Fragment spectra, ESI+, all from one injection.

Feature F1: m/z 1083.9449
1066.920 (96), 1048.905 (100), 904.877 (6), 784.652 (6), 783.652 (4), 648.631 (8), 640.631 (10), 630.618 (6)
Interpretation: The ion is C64H127N2O10+. Another ion of the same compound would help confirm this. Estimated probability 0.96. RT = 10.0 min.
Peak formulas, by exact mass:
- 630.618 = C42H80NO2+
- 648.631 = C42H82NO3+
- 1048.905 = C64H122NO9+ (loss of H2O + NH3)
- 1066.920 = C64H124NO10+ (loss of NH3)

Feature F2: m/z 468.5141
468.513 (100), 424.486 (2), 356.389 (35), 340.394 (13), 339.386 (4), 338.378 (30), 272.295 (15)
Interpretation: C31H66NO+; most likely C31H66NO as [M]+. No structure assigned. Class: Organonitrogen compounds. Estimated probability 0.74. RT = 10.0 min.
Peak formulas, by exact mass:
- 272.295 = C17H38NO+
- 338.378 = C23H48N+
- 340.394 = C23H50N+
- 356.389 = C23H50NO+
- 424.486 = C29H62N+ (loss of C2H4O)
- 468.513 = C31H66NO+ precursor

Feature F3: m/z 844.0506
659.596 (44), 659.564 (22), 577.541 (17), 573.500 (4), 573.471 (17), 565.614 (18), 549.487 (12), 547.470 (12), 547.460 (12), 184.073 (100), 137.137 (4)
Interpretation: No confident match or formula. RT = 10.2 min

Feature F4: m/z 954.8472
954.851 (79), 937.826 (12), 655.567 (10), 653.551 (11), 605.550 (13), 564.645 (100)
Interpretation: The ion is C61H112NO6+. Estimated probability 0.99. RT = 10.8 min.
Peak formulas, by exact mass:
- 564.645 = C39H82N+
- 605.550 = C39H73O4+
- 653.551 = C43H73O4+
- 655.567 = C43H75O4+
- 937.826 = C61H109O6+ (loss of NH3)
- 954.851 = C61H112NO6+ precursor

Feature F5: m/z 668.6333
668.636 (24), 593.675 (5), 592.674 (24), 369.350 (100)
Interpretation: Level 3: CE 18:1 | C45H78O2 | [M+NH4]+. RT = 11.0 min.
Peak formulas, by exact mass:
- 369.350 = C27H45+
- 668.636 = C45H82NO2+ precursor

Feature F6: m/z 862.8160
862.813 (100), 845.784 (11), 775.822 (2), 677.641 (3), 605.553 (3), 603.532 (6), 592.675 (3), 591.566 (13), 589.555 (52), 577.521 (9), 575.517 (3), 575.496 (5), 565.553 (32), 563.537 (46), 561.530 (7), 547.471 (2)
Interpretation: Precursor ion composition C55H108NO5+; no structure assigned. RT = 11.0 min.
Peak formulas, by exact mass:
- 563.537 = C37H71O3+
- 565.553 = C37H73O3+
- 577.521 = C37H69O4+
- 589.555 = C39H73O3+
- 592.675 = C41H86N+
- 605.553 = C39H73O4+
- 677.641 = C44H85O4+
- 775.822 = C53H107O2+ (loss of C2HNO3)
- 862.813 = C55H108NO5+ precursor

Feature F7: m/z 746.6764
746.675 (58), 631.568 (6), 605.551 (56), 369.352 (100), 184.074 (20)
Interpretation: The ion is C51H88NO2+. Estimated probability 1.00. RT = 11.1 min.
Peak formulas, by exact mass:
- 369.352 = C27H45+
- 605.551 = C42H71NO+•
- 746.675 = C51H88NO2+ precursor

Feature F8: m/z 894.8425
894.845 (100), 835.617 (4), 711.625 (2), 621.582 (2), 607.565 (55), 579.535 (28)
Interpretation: C56H112NO6+; most likely C56H108O6 as [M+NH4]+. No structure assigned. Estimated probability 0.98. RT = 11.1 min.
Peak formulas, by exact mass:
- 579.535 = C37H71O4+
- 607.565 = C39H75O4+
- 621.582 = C40H77O4+
- 894.845 = C56H112NO6+ precursor

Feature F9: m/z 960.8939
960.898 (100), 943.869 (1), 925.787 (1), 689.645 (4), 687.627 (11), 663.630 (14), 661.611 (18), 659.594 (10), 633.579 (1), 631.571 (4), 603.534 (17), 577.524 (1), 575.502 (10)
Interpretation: The ion is C61H118NO6+. Estimated probability 1.00. RT = 11.3 min.
Peak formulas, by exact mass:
- 575.502 = C37H67O4+
- 603.534 = C39H71O4+
- 633.579 = C41H77O4+
- 659.594 = C43H79O4+
- 661.611 = C43H81O4+
- 663.630 = C43H83O4+
- 687.627 = C45H83O4+
- 689.645 = C45H85O4+
- 943.869 = C61H115O6+ (loss of NH3)
- 960.898 = C61H118NO6+ precursor

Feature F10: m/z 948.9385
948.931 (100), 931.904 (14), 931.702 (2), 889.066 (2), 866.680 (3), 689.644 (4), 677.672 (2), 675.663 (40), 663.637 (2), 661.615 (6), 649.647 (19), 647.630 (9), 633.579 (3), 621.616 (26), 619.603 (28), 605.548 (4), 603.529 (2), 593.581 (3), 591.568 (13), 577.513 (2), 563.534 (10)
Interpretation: Ion formula probably C61H122NO5+. RT = 12.0 min.
Peak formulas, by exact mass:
- 591.568 = C39H75O3+
- 619.603 = C41H79O3+
- 621.616 = C41H81O3+
- 647.630 = C43H83O3+
- 649.647 = C43H85O3+
- 675.663 = C45H87O3+
- 931.904 = C61H119O5+ (loss of NH3)
- 948.931 = C61H122NO5+ precursor

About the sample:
Organism or sample type: Mus musculus
Strain: C57BL/6
Time: 24 weeks of age
Treatment: high-fat diet plus streptozotocin
Material: dorsal root ganglia
Project: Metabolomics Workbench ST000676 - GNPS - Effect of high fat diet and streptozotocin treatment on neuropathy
